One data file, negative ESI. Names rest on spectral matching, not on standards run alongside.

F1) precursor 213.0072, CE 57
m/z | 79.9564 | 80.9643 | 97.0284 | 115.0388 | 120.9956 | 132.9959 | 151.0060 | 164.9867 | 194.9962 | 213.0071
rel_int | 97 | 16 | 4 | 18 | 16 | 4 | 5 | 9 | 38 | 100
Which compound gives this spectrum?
Ion C5H9O7S-, likely [M-H]- of C5H10O7S; structure open. Estimated probability 0.99. tR 2.8 min.
Assigned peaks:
  213.0071: C5H9O7S- precursor
  194.9962: C5H7O6S- (H2O lost)
  164.9867: C4H5O5S- (CH4O2 lost)
  151.0060: C4H7O4S- (CH2O3 lost)
  132.9959: C4H5O3S- (CH4O4 lost)
  120.9956: C3H5O3S- (C2H4O4 lost)
  115.0388: C5H7O3- (H2O4S lost)
  80.9643: HO3S-
Structure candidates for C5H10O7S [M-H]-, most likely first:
  O=C(O)C(CO)(CO)CS(=O)(=O)O (in silico), p=0.09
  O=C(O)CC(CO)(CO)S(=O)(=O)O (in silico), p=0.04
  2,3,5-trihydroxyoxane-4-sulfonic acid, O=S(=O)(O)C1C(O)COC(O)C1O, p=0.03
  O=C(O)C(C(CO)CO)S(=O)(=O)O (in silico), p=0.03
  something else, p=0.81

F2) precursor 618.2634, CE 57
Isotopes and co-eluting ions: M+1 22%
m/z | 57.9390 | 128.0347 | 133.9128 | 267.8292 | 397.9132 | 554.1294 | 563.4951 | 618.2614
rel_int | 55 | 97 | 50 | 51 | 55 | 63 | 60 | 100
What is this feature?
Unassigned. tR 2.8 min.

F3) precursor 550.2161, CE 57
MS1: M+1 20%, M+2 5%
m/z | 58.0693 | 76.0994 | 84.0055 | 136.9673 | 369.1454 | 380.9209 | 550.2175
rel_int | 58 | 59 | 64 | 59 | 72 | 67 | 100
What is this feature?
No confident match or formula. tR 2.9 min.

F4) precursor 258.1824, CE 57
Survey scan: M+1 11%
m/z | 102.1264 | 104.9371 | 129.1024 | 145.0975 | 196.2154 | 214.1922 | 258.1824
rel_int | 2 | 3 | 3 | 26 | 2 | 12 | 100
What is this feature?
Ion C12H24N3O3-, likely [M-H]- of C12H25N3O3; structure open. Estimated probability 0.99. tR 2.9 min.
Assigned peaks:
  258.1824: C12H24N3O3- precursor
  214.1922: C11H24N3O- (CO2 lost)
  145.0975: C6H13N2O2-
  129.1024: C6H13N2O-
Structure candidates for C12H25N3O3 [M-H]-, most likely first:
  isoleucyl-lysine, CCC(C)C(N)C(=O)NC(CCCCN)C(=O)O, p=0.19
  leucyllysine, CC(C)CC(N)C(=O)NC(CCCCN)C(=O)O, p=0.12
  2-amino-6-(6-aminohexanoylamino)hexanoic acid, NCCCCCC(=O)NCCCCC(N)C(=O)O, p=0.04
  something else, p=0.65

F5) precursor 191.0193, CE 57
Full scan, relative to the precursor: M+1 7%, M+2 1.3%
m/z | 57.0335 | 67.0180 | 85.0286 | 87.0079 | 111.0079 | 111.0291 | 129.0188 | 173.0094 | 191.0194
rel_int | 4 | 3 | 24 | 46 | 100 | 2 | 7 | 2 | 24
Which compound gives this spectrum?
Citric acid, C6H8O7, [M-H]-, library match (level 2). SMILES O=C(O)CC(O)(CC(=O)O)C(=O)O. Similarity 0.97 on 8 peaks. tR 2.9 min.
Assigned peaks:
  191.0194: C6H7O7- precursor
  173.0094: C6H5O6- (H2O lost)
  129.0188: C5H5O4- (CH2O3 lost)
  111.0079: C5H3O3- (CH4O4 lost)
  87.0079: C3H3O3-
  85.0286: C4H5O2-
  67.0180: C4H3O-
  57.0335: C3H5O-

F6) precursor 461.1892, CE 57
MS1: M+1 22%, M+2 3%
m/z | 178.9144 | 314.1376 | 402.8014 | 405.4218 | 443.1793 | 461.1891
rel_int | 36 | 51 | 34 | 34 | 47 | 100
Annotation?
No annotation. tR 2.9 min.

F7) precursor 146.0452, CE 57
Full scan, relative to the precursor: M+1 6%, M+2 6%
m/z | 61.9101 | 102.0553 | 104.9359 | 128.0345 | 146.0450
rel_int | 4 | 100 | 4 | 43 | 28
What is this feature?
The ion is C5H8NO4-. Possibly formed in the source. Estimated probability 1.00. tR 2.9 min.
Assigned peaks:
  146.0450: C5H8NO4- precursor
  128.0345: C5H6NO3- (H2O lost)
  102.0553: C4H8NO2- (CO2 lost)

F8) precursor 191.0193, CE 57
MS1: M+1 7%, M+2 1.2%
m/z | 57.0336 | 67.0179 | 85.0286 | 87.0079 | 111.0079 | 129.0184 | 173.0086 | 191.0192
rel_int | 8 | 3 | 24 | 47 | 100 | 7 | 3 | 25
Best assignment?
Putatively Citric acid (C6H8O7, [M-H]-): OC(=O)C(O)(CC(=O)O)CC(=O)O. tR 2.9 min.
Assigned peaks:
  191.0192: C6H7O7- precursor
  173.0086: C6H5O6- (H2O lost)
  129.0184: C5H5O4- (CH2O3 lost)
  111.0079: C5H3O3- (CH4O4 lost)
  87.0079: C3H3O3-
  85.0286: C4H5O2-
  67.0179: C4H3O-
  57.0336: C3H5O-

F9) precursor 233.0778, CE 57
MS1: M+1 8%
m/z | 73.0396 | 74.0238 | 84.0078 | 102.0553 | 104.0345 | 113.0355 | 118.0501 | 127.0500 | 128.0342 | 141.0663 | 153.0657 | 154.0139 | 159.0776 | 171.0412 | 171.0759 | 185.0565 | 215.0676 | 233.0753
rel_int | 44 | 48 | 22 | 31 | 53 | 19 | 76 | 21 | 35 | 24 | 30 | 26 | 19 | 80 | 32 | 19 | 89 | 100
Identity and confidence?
Ion C8H13N2O6-, likely [M-H]- of C8H14N2O6; structure open. Estimated probability 0.97. tR 3.0 min.
Assigned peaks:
  233.0753: C8H13N2O6- precursor
  215.0676: C8H11N2O5- (H2O lost)
  185.0565: C7H9N2O4- (CH4O2 lost)
  171.0759: C7H11N2O3- (CH2O3 lost)
  171.0412: C6H7N2O4- (C2H6O2 lost)
  159.0776: C6H11N2O3- (C2H2O3 lost)
  154.0139: C6H4NO4- (C2H9NO2 lost)
  153.0657: C7H9N2O2- (CH4O4 lost)
  141.0663: C6H9N2O2- (C2H4O4 lost)
  128.0342: C5H6NO3-
  127.0500: C5H7N2O2-
  118.0501: C4H8NO3-
  113.0355: C4H5N2O2-
  104.0345: C3H6NO3-
  102.0553: C4H8NO2-
  84.0078: C3H2NO2-
  74.0238: C2H4NO2-
  73.0396: C2H5N2O-
Structure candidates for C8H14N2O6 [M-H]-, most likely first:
  aspartylthreonine, CC(O)C(NC(=O)C(N)CC(=O)O)C(=O)O, p=0.35
  H-glu-ser-oh, NC(CCC(=O)O)C(=O)NC(CO)C(=O)O, p=0.04
  beta-aspartyl-threonine, CC(O)C(NC(=O)CC(N)C(=O)O)C(=O)O, p=0.03
  something else, p=0.58

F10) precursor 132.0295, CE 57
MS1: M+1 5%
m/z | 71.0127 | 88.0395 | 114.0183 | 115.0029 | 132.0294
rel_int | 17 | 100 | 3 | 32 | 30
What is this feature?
The ion is C4H6NO4-. Possibly formed in the source. Estimated probability 0.92. tR 3.0 min.
Assigned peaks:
  132.0294: C4H6NO4- precursor
  115.0029: C4H3O4- (NH3 lost)
  88.0395: C3H6NO2- (CO2 lost)
  71.0127: C3H3O2- (CH3NO2 lost)

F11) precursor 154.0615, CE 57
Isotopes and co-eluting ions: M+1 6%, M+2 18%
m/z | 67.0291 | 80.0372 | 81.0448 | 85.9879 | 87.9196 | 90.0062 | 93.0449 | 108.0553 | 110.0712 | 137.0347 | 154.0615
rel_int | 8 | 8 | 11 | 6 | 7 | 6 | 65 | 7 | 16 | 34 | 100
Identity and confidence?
Putatively histidine (C6H9N3O2, [M-H]-): NC(Cc1cnc[nH]1)C(=O)O. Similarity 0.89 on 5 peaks. tR 3.0 min.
Assigned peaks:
  154.0615: C6H8N3O2- precursor
  137.0347: C6H5N2O2- (NH3 lost)
  110.0712: C5H8N3- (CO2 lost)
  93.0449: C5H5N2- (CH3NO2 lost)
  81.0448: C4H5N2- (C2H3NO2 lost)

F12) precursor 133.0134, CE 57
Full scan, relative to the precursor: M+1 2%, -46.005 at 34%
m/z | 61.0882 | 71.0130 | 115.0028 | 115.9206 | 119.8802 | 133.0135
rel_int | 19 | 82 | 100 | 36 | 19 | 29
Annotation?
The ion is C4H5O5-. Estimated probability 0.92. tR 3.0 min.
Assigned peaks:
  133.0135: C4H5O5- precursor
  115.0028: C4H3O4- (H2O lost)
  71.0130: C3H3O2- (CH2O3 lost)

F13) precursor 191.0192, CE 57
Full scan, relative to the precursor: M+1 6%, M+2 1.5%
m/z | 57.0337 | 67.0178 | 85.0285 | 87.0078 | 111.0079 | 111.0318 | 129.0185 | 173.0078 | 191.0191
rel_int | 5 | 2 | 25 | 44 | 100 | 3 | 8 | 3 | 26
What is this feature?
Citric acid, C6H8O7, [M-H]-, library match (level 2). SMILES OC(=O)C(O)(CC(=O)O)CC(=O)O. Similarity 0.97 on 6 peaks. tR 3.0 min.
Assigned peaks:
  191.0191: C6H7O7- precursor
  173.0078: C6H5O6- (H2O lost)
  129.0185: C5H5O4- (CH2O3 lost)
  111.0079: C5H3O3- (CH4O4 lost)
  87.0078: C3H3O3-
  85.0285: C4H5O2-
  57.0337: C3H5O-

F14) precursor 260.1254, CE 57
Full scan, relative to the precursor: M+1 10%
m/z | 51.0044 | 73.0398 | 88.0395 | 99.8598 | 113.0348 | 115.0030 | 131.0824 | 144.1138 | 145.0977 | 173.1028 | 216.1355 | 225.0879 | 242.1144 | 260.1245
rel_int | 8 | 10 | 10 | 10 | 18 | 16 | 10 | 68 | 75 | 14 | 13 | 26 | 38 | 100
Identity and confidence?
Ion C10H18N3O5-, likely [M-H]- of C10H19N3O5; structure open. Class: Carboxylic acids and derivatives. Estimated probability 0.97. tR 3.0 min.
Assigned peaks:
  260.1245: C10H18N3O5- precursor
  242.1144: C10H16N3O4- (H2O lost)
  225.0879: C10H13N2O4- (H2O + NH3 lost)
  216.1355: C9H18N3O3- (CO2 lost)
  145.0977: C6H13N2O2-
  144.1138: C6H14N3O-
  131.0824: C5H11N2O2-
  115.0030: C4H3O4-
  113.0348: C4H5N2O2-
  88.0395: C3H6NO2-
  73.0398: C2H5N2O-
Structure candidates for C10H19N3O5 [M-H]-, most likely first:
  Alpha-Aspartyl-lysine, NCCCCC(NC(=O)C(N)CC(=O)O)C(=O)O, p=0.30
  H-Lys-Asp-OH, NCCCCC(N)C(=O)NC(CC(=O)O)C(=O)O, p=0.06
  NC(CCCCNC(=O)C(N)CC(=O)O)C(=O)O, p=0.05
  something else, p=0.59

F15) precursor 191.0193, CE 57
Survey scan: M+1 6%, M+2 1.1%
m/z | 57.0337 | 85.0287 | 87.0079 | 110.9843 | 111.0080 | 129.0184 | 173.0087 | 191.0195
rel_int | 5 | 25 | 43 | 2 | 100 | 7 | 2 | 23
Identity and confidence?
Neutral formula C6H8O7 ([M-H]-); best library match Citric acid, SMILES OC(=O)CC(O)(CC(=O)O)C(=O)O. tR 3.1 min.
Assigned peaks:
  191.0195: C6H7O7- precursor
  173.0087: C6H5O6- (H2O lost)
  129.0184: C5H5O4- (CH2O3 lost)
  111.0080: C5H3O3- (CH4O4 lost)
  87.0079: C3H3O3-
  85.0287: C4H5O2-
  57.0337: C3H5O-

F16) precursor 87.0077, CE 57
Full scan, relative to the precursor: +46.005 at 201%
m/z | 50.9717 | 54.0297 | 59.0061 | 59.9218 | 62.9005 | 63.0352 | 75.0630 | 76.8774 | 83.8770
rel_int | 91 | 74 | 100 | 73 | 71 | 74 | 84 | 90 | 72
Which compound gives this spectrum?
Unassigned. tR 3.2 min.

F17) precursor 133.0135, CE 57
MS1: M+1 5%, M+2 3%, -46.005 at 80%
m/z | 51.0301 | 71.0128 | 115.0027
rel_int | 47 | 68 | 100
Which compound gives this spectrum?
The ion is C4H5O5-. Estimated probability 0.98. tR 3.2 min.
Assigned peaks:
  115.0027: C4H3O4- (H2O lost)
  71.0128: C3H3O2- (CH2O3 lost)

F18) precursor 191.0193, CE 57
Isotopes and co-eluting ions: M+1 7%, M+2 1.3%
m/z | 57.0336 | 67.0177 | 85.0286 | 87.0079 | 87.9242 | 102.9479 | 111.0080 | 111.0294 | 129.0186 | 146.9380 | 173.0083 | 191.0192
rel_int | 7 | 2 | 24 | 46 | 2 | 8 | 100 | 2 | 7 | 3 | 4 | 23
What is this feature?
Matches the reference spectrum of Citric acid. Formula C6H8O7, ion [M-H]-, structure O=C(O)CC(O)(CC(=O)O)C(=O)O. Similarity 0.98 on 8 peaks. tR 3.3 min.
Assigned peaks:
  191.0192: C6H7O7- precursor
  173.0083: C6H5O6- (H2O lost)
  129.0186: C5H5O4- (CH2O3 lost)
  111.0080: C5H3O3- (CH4O4 lost)
  87.0079: C3H3O3-
  85.0286: C4H5O2-
  57.0336: C3H5O-

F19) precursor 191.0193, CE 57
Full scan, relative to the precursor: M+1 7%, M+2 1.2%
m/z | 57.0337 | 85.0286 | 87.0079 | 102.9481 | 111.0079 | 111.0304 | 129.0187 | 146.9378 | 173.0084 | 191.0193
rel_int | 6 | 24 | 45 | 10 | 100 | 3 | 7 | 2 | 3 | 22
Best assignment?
Level 2: Citric acid | C6H8O7 | [M-H]- | O=C(O)CC(O)(CC(=O)O)C(=O)O. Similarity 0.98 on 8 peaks. tR 3.4 min.
Assigned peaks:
  191.0193: C6H7O7- precursor
  173.0084: C6H5O6- (H2O lost)
  129.0187: C5H5O4- (CH2O3 lost)
  111.0079: C5H3O3- (CH4O4 lost)
  87.0079: C3H3O3-
  85.0286: C4H5O2-
  57.0337: C3H5O-

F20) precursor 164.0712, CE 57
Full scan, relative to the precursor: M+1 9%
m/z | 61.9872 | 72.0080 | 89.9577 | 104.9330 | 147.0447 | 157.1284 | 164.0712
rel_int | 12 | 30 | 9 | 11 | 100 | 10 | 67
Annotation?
The ion is C9H10NO2-. Estimated probability 0.98. tR 3.4 min.
Assigned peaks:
  164.0712: C9H10NO2- precursor
  147.0447: C9H7O2- (NH3 lost)
  72.0080: C2H2NO2- (C7H8 lost)

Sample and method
MS platform: Thermo Q Exactive HF hybrid Orbitrap
Material: bacterial growth medium
Medium: Brain Heart Infusion
Dose: 20 µM
Run type: medium control
Treatment: Doxapramhydrochloride
Study: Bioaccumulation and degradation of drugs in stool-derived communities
